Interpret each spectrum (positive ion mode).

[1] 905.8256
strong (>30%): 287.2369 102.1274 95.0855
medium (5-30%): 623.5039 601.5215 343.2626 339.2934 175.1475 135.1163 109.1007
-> Ion formula C56H109N2O6+; adduct and structure open. Another ion of the same compound would help confirm this. (p = 0.92). Elutes at 1235 s. Energy setting: 30.
Assigned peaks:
m/z 95.0855 C7H11+
m/z 102.1274 C6H16N+
m/z 109.1007 C8H13+
m/z 135.1163 C10H15+
m/z 175.1475 C13H19+
m/z 287.2369 C20H31O+
m/z 343.2626 C23H35O2+

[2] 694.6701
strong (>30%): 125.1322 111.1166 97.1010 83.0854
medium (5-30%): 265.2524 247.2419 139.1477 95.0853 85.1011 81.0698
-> Ion formula C44H88NO4+; adduct and structure open. (p = 0.99). Elutes at 1223 s. Energy setting: 30.
Assigned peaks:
m/z 81.0698 C6H9+
m/z 83.0854 C6H11+
m/z 85.1011 C6H13+
m/z 95.0853 C7H11+
m/z 97.1010 C7H13+
m/z 111.1166 C8H15+
m/z 125.1322 C9H17+
m/z 139.1477 C10H19+
m/z 247.2419 C18H31+
m/z 265.2524 C18H33O+

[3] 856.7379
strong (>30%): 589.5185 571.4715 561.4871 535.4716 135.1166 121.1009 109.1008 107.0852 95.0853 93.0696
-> Level 3: TG 51:5 | C54H94O6 | [M+NH4]+. Elutes at 1229 s. Energy setting: 30.
Assigned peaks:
m/z 93.0696 C7H9+
m/z 95.0853 C7H11+
m/z 107.0852 C8H11+
m/z 109.1008 C8H13+
m/z 121.1009 C9H13+
m/z 135.1166 C10H15+
m/z 535.4716 C34H63O4+
m/z 561.4871 C36H65O4+
m/z 571.4715 C37H63O4+
m/z 589.5185 C38H69O4+

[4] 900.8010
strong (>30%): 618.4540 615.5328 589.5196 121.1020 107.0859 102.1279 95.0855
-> Ion formula C57H106NO6+; adduct and structure open. (p = 0.95). Elutes at 1225 s. Energy setting: 30.
Assigned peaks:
m/z 95.0855 C7H11+
m/z 107.0859 C8H11+
m/z 589.5196 C38H69O4+
m/z 615.5328 C40H71O4+

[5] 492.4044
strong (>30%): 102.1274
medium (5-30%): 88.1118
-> Ion formula probably C30H54NO4+. (p = 0.65). Elutes at 1225 s. Energy setting: 30.
Assigned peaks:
m/z 88.1118 C5H14N+
m/z 102.1274 C6H16N+

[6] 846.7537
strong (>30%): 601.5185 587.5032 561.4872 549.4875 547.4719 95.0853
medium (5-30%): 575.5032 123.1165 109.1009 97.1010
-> [M+NH4]+ of TG 50:3, C53H96O6 (rule-based lipid annotation). Only the total of carbons and double bonds is known. Elutes at 1243 s. Energy setting: 30.
Assigned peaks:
m/z 95.0853 C7H11+
m/z 97.1010 C7H13+
m/z 109.1009 C8H13+
m/z 123.1165 C9H15+
m/z 547.4719 C35H63O4+
m/z 549.4875 C35H65O4+
m/z 561.4872 C36H65O4+
m/z 575.5032 C37H67O4+
m/z 587.5032 C38H67O4+
m/z 601.5185 C39H69O4+

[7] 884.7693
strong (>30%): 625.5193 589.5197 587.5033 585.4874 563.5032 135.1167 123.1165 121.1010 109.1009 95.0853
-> [M+NH4]+ of TG 53:5, C56H98O6 (rule-based lipid annotation). Sum composition; the individual chains are not resolved. Elutes at 1238 s. Energy setting: 30.
Assigned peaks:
m/z 95.0853 C7H11+
m/z 109.1009 C8H13+
m/z 121.1010 C9H13+
m/z 123.1165 C9H15+
m/z 135.1167 C10H15+
m/z 563.5032 C36H67O4+
m/z 585.4874 C38H65O4+
m/z 587.5033 C38H67O4+
m/z 625.5193 C41H69O4+

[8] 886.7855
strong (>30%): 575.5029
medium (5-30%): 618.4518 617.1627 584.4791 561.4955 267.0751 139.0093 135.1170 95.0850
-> Ion formula C56H104NO6+; adduct and structure open. (p = 0.94). Elutes at 1219 s. Energy setting: 30.
Assigned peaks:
m/z 95.0850 C7H11+
m/z 135.1170 C10H15+
m/z 575.5029 C37H67O4+
m/z 584.4791 C38H64O4+•

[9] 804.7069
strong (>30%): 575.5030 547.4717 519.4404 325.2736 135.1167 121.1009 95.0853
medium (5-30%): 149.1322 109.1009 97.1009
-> triacylglycerol; TG 47:3; C50H90O6; [M+NH4]+. Elutes at 1228 s. Energy setting: 30.
Assigned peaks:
m/z 95.0853 C7H11+
m/z 97.1009 C7H13+
m/z 109.1009 C8H13+
m/z 121.1009 C9H13+
m/z 135.1167 C10H15+
m/z 149.1322 C11H17+
m/z 325.2736 C20H37O3+
m/z 519.4404 C33H59O4+
m/z 547.4717 C35H63O4+
m/z 575.5030 C37H67O4+

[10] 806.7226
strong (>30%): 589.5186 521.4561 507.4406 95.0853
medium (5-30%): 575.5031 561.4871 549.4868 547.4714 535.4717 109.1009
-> Level 3: TG 47:2 | C50H92O6 | [M+NH4]+. Elutes at 1235 s. Energy setting: 30.
Assigned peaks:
m/z 95.0853 C7H11+
m/z 109.1009 C8H13+
m/z 507.4406 C32H59O4+
m/z 521.4561 C33H61O4+
m/z 535.4717 C34H63O4+
m/z 547.4714 C35H63O4+
m/z 549.4868 C35H65O4+
m/z 561.4871 C36H65O4+
m/z 575.5031 C37H67O4+
m/z 589.5186 C38H69O4+

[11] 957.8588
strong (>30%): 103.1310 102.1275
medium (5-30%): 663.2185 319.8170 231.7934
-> No confident match or formula. Elutes at 1239 s. Energy setting: 30.

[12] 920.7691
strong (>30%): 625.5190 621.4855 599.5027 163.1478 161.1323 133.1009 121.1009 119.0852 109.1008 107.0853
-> [M+NH4]+ of TG 56:8, C59H98O6 (rule-based lipid annotation). Sum composition; the individual chains are not resolved. Elutes at 1223 s. Energy setting: 30.
Assigned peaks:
m/z 107.0853 C8H11+
m/z 109.1008 C8H13+
m/z 119.0852 C9H11+
m/z 121.1009 C9H13+
m/z 133.1009 C10H13+
m/z 161.1323 C12H17+
m/z 163.1478 C12H19+
m/z 599.5027 C39H67O4+
m/z 621.4855 C41H65O4+
m/z 625.5190 C41H69O4+

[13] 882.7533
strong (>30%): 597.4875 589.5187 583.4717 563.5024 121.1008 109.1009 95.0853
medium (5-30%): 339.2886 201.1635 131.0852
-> triacylglycerol; TG 53:6; C56H96O6; [M+NH4]+. Sum composition; the individual chains are not resolved. Elutes at 1231 s. Energy setting: 30.
Assigned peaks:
m/z 95.0853 C7H11+
m/z 109.1009 C8H13+
m/z 121.1008 C9H13+
m/z 131.0852 C10H11+
m/z 201.1635 C15H21+
m/z 339.2886 C21H39O3+
m/z 563.5024 C36H67O4+
m/z 583.4717 C38H63O4+
m/z 589.5187 C38H69O4+
m/z 597.4875 C39H65O4+

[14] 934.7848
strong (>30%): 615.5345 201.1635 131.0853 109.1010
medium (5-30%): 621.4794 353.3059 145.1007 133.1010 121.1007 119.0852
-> Likely formula C60H100O6 ([M+NH4]+, ion C60H104NO6+). (p = 0.99). Elutes at 1243 s. Energy setting: 30.
Assigned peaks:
m/z 109.1010 C8H13+
m/z 119.0852 C9H11+
m/z 121.1007 C9H13+
m/z 131.0853 C10H11+
m/z 133.1010 C10H13+
m/z 145.1007 C11H13+
m/z 201.1635 C15H21+
m/z 615.5345 C40H71O4+

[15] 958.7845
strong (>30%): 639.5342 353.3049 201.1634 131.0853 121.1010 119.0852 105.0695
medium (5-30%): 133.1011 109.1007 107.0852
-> triacylglycerol; TG 59:10; C62H100O6; [M+NH4]+. Sum composition; the individual chains are not resolved. Elutes at 1229 s. Energy setting: 30.
Assigned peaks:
m/z 105.0695 C8H9+
m/z 107.0852 C8H11+
m/z 109.1007 C8H13+
m/z 119.0852 C9H11+
m/z 121.1010 C9H13+
m/z 131.0853 C10H11+
m/z 133.1011 C10H13+
m/z 201.1634 C15H21+
m/z 353.3049 C22H41O3+
m/z 639.5342 C42H71O4+

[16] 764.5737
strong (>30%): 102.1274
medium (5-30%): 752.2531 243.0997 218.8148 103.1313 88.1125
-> Not annotated. Elutes at 1245 s. Energy setting: 30.

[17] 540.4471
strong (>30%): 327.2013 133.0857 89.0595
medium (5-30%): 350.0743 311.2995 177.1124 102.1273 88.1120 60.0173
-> Ion formula C28H62NO8+; adduct and structure open. (p = 0.98). Elutes at 1242 s. Energy setting: 30.
Assigned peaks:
m/z 327.2013 C14H31O8+

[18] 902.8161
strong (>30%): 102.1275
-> Ion formula C57H108NO6+; adduct and structure open. Likely class: Glycerolipids. (p = 0.94). Elutes at 1234 s. Energy setting: 30.

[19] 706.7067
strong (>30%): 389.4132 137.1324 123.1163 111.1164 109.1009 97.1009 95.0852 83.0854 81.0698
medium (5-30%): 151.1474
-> Ion formula C46H92NO3+; adduct and structure open. (p = 0.99). Elutes at 1231 s. Energy setting: 30.
Assigned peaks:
m/z 81.0698 C6H9+
m/z 83.0854 C6H11+
m/z 95.0852 C7H11+
m/z 97.1009 C7H13+
m/z 109.1009 C8H13+
m/z 111.1164 C8H15+
m/z 123.1163 C9H15+
m/z 137.1324 C10H17+
m/z 151.1474 C11H19+
m/z 389.4132 C28H53+

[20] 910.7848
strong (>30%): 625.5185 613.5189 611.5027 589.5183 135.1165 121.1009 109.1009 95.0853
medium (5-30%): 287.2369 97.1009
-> triacylglycerol; TG 55:6; C58H100O6; [M+NH4]+. Sum composition; the individual chains are not resolved. Elutes at 1244 s. Energy setting: 30.
Assigned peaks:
m/z 95.0853 C7H11+
m/z 97.1009 C7H13+
m/z 109.1009 C8H13+
m/z 121.1009 C9H13+
m/z 135.1165 C10H15+
m/z 287.2369 C20H31O+
m/z 589.5183 C38H69O4+
m/z 611.5027 C40H67O4+
m/z 613.5189 C40H69O4+
m/z 625.5185 C41H69O4+

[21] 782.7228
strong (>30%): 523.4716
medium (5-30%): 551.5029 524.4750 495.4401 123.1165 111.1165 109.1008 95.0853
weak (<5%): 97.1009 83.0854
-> [M+NH4]+ of TG 45:0, C48H92O6 (rule-based lipid annotation). Sum composition; the individual chains are not resolved. Elutes at 1241 s. Energy setting: 30.
Assigned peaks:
m/z 95.0853 C7H11+
m/z 97.1009 C7H13+
m/z 109.1008 C8H13+
m/z 111.1165 C8H15+
m/z 123.1165 C9H15+
m/z 495.4401 C31H59O4+
m/z 523.4716 C33H63O4+
m/z 551.5029 C35H67O4+

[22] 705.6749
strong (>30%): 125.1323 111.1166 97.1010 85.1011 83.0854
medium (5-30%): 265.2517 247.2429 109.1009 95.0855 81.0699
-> Ion formula probably C46H89O4+. (p = 0.59). Elutes at 1245 s. Energy setting: 30.
Assigned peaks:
m/z 81.0699 C6H9+
m/z 83.0854 C6H11+
m/z 85.1011 C6H13+
m/z 95.0855 C7H11+
m/z 97.1010 C7H13+
m/z 109.1009 C8H13+
m/z 111.1166 C8H15+
m/z 125.1323 C9H17+
m/z 265.2517 C18H33O+

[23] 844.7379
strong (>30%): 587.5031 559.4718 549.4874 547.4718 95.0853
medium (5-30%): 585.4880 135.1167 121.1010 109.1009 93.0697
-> [M+NH4]+ of TG 50:4, C53H94O6 (rule-based lipid annotation). Sum composition; the individual chains are not resolved. Elutes at 1234 s. Energy setting: 30.
Assigned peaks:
m/z 93.0697 C7H9+
m/z 95.0853 C7H11+
m/z 109.1009 C8H13+
m/z 121.1010 C9H13+
m/z 135.1167 C10H15+
m/z 547.4718 C35H63O4+
m/z 549.4874 C35H65O4+
m/z 559.4718 C36H63O4+
m/z 585.4880 C38H65O4+
m/z 587.5031 C38H67O4+

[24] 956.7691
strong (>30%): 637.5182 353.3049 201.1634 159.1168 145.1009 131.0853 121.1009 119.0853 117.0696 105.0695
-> [M+NH4]+ of TG 59:11, C62H98O6 (rule-based lipid annotation). Sum composition; the individual chains are not resolved. Elutes at 1223 s. Energy setting: 30.
Assigned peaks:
m/z 105.0695 C8H9+
m/z 117.0696 C9H9+
m/z 119.0853 C9H11+
m/z 121.1009 C9H13+
m/z 131.0853 C10H11+
m/z 145.1009 C11H13+
m/z 159.1168 C12H15+
m/z 201.1634 C15H21+
m/z 353.3049 C22H41O3+
m/z 637.5182 C42H69O4+

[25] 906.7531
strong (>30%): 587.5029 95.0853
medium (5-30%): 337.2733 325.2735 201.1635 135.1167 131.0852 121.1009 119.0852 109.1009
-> Lipid: TG 55:8 (C58H96O6, [M+NH4]+). Sum composition; the individual chains are not resolved. Elutes at 1223 s. Energy setting: 30.
Assigned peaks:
m/z 95.0853 C7H11+
m/z 109.1009 C8H13+
m/z 119.0852 C9H11+
m/z 121.1009 C9H13+
m/z 131.0852 C10H11+
m/z 135.1167 C10H15+
m/z 201.1635 C15H21+
m/z 325.2735 C20H37O3+
m/z 337.2733 C21H37O3+
m/z 587.5029 C38H67O4+

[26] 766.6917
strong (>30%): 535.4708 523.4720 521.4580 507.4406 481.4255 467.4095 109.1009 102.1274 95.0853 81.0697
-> Ion formula C47H92NO6+; adduct and structure open. (p = 1.00). Elutes at 1220 s. Energy setting: 30.
Assigned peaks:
m/z 81.0697 C6H9+
m/z 95.0853 C7H11+
m/z 109.1009 C8H13+
m/z 467.4095 C29H55O4+
m/z 481.4255 C30H57O4+
m/z 507.4406 C32H59O4+
m/z 523.4720 C33H63O4+
m/z 535.4708 C34H63O4+

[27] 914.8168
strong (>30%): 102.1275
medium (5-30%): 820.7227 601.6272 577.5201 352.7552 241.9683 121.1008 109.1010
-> Ion formula C58H108NO6+; adduct and structure open. (p = 0.92). Elutes at 1223 s. Energy setting: 30.
Assigned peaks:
m/z 109.1010 C8H13+
m/z 121.1008 C9H13+
m/z 601.6272 C42H81O+

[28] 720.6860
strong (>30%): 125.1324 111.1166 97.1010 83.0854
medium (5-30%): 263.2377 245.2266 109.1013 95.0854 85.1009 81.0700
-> Ion formula C46H90NO4+; adduct and structure open. (p = 0.95). Elutes at 1228 s. Energy setting: 30.
Assigned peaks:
m/z 81.0700 C6H9+
m/z 83.0854 C6H11+
m/z 85.1009 C6H13+
m/z 95.0854 C7H11+
m/z 97.1010 C7H13+
m/z 109.1013 C8H13+
m/z 111.1166 C8H15+
m/z 125.1324 C9H17+
m/z 245.2266 C18H29+

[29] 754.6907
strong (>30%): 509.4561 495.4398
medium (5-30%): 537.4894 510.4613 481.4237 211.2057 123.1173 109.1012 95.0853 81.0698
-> triacylglycerol; TG 43:0; C46H88O6; [M+NH4]+. Only the total of carbons and double bonds is known. Elutes at 1228 s. Energy setting: 30.
Assigned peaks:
m/z 81.0698 C6H9+
m/z 95.0853 C7H11+
m/z 109.1012 C8H13+
m/z 123.1173 C9H15+
m/z 211.2057 C14H27O+
m/z 481.4237 C30H57O4+
m/z 495.4398 C31H59O4+
m/z 509.4561 C32H61O4+

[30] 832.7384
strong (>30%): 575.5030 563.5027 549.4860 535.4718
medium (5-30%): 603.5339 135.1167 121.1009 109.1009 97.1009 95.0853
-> Lipid: TG 49:3 (C52H94O6, [M+NH4]+). Only the total of carbons and double bonds is known. Elutes at 1246 s. Energy setting: 30.
Assigned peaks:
m/z 95.0853 C7H11+
m/z 97.1009 C7H13+
m/z 109.1009 C8H13+
m/z 121.1009 C9H13+
m/z 135.1167 C10H15+
m/z 535.4718 C34H63O4+
m/z 549.4860 C35H65O4+
m/z 563.5027 C36H67O4+
m/z 575.5030 C37H67O4+
m/z 603.5339 C39H71O4+

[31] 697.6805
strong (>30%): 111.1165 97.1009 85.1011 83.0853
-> Ion formula C43H89N2O4+; adduct and structure open. Another ion of the same compound would help confirm this. (p = 0.92). Elutes at 1225 s. Energy setting: 30.
Assigned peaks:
m/z 83.0853 C6H11+
m/z 85.1011 C6H13+
m/z 97.1009 C7H13+
m/z 111.1165 C8H15+

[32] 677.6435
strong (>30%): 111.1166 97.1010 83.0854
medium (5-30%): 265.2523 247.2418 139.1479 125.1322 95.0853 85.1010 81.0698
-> Ion formula probably C44H85O4+. (p = 0.72). Elutes at 1223 s. Energy setting: 30.
Assigned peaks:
m/z 81.0698 C6H9+
m/z 83.0854 C6H11+
m/z 85.1010 C6H13+
m/z 95.0853 C7H11+
m/z 97.1010 C7H13+
m/z 111.1166 C8H15+
m/z 125.1322 C9H17+
m/z 139.1479 C10H19+
m/z 247.2418 C18H31+
m/z 265.2523 C18H33O+

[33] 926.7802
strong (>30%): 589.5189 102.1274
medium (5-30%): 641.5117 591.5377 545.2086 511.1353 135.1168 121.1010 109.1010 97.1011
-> Ion formula C56H105NNaO7+; adduct and structure open. Another ion of the same compound would help confirm this. (p = 0.91). Elutes at 1221 s. Energy setting: 30.
Assigned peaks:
m/z 97.1011 C7H13+
m/z 102.1274 C6H16N+
m/z 109.1010 C8H13+
m/z 121.1010 C9H13+
m/z 135.1168 C10H15+
m/z 589.5189 C38H69O4+
m/z 641.5117 C39H70NaO5+

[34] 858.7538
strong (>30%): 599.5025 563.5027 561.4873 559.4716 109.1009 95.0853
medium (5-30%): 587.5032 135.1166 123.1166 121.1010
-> [M+NH4]+ of TG 51:4, C54H96O6 (rule-based lipid annotation). Elutes at 1235 s. Energy setting: 30.
Assigned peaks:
m/z 95.0853 C7H11+
m/z 109.1009 C8H13+
m/z 121.1010 C9H13+
m/z 123.1166 C9H15+
m/z 135.1166 C10H15+
m/z 559.4716 C36H63O4+
m/z 561.4873 C36H65O4+
m/z 563.5027 C36H67O4+
m/z 587.5032 C38H67O4+
m/z 599.5025 C39H67O4+

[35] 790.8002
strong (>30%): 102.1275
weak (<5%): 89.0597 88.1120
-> Not annotated. Elutes at 1231 s. Energy setting: 30.

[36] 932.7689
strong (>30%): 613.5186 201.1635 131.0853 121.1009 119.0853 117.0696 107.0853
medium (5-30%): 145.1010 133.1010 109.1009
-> Ion formula probably C60H102NO6+. Elutes at 1228 s. Energy setting: 30.
Assigned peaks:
m/z 107.0853 C8H11+
m/z 109.1009 C8H13+
m/z 117.0696 C9H9+
m/z 119.0853 C9H11+
m/z 121.1009 C9H13+
m/z 131.0853 C10H11+
m/z 133.1010 C10H13+
m/z 145.1010 C11H13+
m/z 201.1635 C15H21+
m/z 613.5186 C40H69O4+

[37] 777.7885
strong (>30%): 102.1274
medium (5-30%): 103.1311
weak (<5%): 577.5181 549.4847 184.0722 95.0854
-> No confident match or formula. Elutes at 1226 s. Energy setting: 30.

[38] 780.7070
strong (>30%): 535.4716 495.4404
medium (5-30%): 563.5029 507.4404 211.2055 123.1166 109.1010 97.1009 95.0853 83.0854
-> triacylglycerol; TG 45:1; C48H90O6; [M+NH4]+. Elutes at 1237 s. Energy setting: 30.
Assigned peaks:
m/z 83.0854 C6H11+
m/z 95.0853 C7H11+
m/z 97.1009 C7H13+
m/z 109.1010 C8H13+
m/z 123.1166 C9H15+
m/z 211.2055 C14H27O+
m/z 495.4404 C31H59O4+
m/z 507.4404 C32H59O4+
m/z 535.4716 C34H63O4+
m/z 563.5029 C36H67O4+

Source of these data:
Source: Caenorhabditis elegans
Acquired on: Thermo Orbitrap ID-X Tribrid
This injection: genotype: wild type; medium: NGM plates with OP50, 51 mM NaCl; method: positive mode lipidomics, C18; time: day 1 adult; material: whole worms (day 1 adults); chromatography: Reversed phase; Thermo Accucore Vanquish C18+ UHPLC (100 x 2.1mm, 1.5um)
Data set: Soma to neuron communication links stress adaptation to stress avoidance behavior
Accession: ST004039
